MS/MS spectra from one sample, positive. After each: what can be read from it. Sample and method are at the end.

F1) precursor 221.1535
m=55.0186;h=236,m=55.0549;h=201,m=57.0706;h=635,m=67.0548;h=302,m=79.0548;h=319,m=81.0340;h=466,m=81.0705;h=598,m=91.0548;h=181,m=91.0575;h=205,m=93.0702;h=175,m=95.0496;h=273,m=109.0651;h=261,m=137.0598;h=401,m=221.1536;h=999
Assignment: The ion is C14H21O2+. (p = 0.99). It comes off at 355 s.
Fragment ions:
- 55.0186 C3H3O+
- 55.0549 C4H7+
- 57.0706 C4H9+
- 67.0548 C5H7+
- 79.0548 C6H7+
- 81.0340 C5H5O+
- 81.0705 C6H9+
- 91.0548 C7H7+
- 93.0702 C7H9+
- 95.0496 C6H7O+
- 109.0651 C7H9O+
- 137.0598 C8H9O2+
- 221.1536 C14H21O2+ precursor

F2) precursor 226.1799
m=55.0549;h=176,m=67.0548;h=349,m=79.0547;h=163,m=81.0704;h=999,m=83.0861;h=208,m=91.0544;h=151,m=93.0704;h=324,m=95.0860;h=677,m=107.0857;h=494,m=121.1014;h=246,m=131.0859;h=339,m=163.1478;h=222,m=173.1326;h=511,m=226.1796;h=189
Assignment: The ion is C13H24NO2+. (p = 1.00). It comes off at 375 s.
Fragment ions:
- 55.0549 C4H7+
- 67.0548 C5H7+
- 79.0547 C6H7+
- 81.0704 C6H9+
- 83.0861 C6H11+
- 91.0544 C7H7+
- 93.0704 C7H9+
- 95.0860 C7H11+
- 107.0857 C8H11+
- 121.1014 C9H13+
- 131.0859 C10H11+
- 163.1478 C12H19+
- 173.1326 C13H17+
- 226.1796 C13H24NO2+ precursor

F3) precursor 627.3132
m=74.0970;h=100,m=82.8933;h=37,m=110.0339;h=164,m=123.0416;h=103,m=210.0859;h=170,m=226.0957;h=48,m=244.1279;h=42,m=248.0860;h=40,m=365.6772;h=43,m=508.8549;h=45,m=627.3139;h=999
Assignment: No annotation. It comes off at 360 s.

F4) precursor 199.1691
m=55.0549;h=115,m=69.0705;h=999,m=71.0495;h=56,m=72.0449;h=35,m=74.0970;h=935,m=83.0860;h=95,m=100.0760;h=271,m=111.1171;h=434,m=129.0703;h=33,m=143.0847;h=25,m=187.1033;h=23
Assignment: The ion is C12H23O2+. (p = 0.98). It comes off at 359 s.
Fragment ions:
- 55.0549 C4H7+
- 69.0705 C5H9+
- 71.0495 C4H7O+
- 83.0860 C6H11+
- 111.1171 C8H15+
Possible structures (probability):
- CC(C)C(=O)OCC(C)(C)C(O)C(C)C as [M+H-H2O]+: 0.12
- [(E)-6-methylhept-4-enyl] 2-methylpropanoate, CC(C)C=CCCCOC(=O)C(C)C as [M+H]+: 0.03
- not listed: 0.85

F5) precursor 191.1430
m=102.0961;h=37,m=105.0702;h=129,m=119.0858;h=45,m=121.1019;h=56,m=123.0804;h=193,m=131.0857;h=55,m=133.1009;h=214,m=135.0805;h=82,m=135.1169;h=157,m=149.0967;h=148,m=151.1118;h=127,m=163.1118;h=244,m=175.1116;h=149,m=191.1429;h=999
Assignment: The ion is C13H19O+. (p = 0.99). It comes off at 371 s.
Fragment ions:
- 105.0702 C8H9+
- 119.0858 C9H11+
- 121.1019 C9H13+
- 123.0804 C8H11O+
- 131.0857 C10H11+
- 133.1009 C10H13+
- 135.0805 C9H11O+
- 135.1169 C10H15+
- 149.0967 C10H13O+
- 151.1118 C10H15O+
- 163.1118 C11H15O+
- 175.1116 C12H15O+
- 191.1429 C13H19O+ precursor

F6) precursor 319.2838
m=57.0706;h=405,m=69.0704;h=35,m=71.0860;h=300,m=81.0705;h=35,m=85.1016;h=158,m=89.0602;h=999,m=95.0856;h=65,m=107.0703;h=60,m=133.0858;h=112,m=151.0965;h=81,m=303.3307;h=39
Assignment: Neutral formula C18H38O4 ([M+H]+); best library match Triethylene Glycol Monododecyl Ether, SMILES C(O)COCCOCCOCCCCCCCCCCCC. The spectrum does not place double bonds or branches. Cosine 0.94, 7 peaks. It comes off at 357 s.
Fragment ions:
- 57.0706 C4H9+
- 71.0860 C5H11+
- 85.1016 C6H13+
- 107.0703 C4H11O3+
- 151.0965 C6H15O4+

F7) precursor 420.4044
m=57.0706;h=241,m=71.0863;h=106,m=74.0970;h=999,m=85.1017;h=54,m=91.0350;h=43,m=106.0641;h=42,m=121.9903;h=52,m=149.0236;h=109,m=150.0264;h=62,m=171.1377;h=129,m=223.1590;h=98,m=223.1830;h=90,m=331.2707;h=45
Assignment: Not annotated. It comes off at 372 s.

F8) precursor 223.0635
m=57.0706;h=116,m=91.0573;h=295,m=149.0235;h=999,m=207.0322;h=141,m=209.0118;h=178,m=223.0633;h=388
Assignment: No annotation. It comes off at 351 s.

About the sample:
Listed for the study as a whole: Botrytis cinerea, Bacillus subtilis
Instrument: Q Exactive HF
Sample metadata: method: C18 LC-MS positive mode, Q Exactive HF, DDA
Data set: Botrytis-Bacillus - Interaction
MassIVE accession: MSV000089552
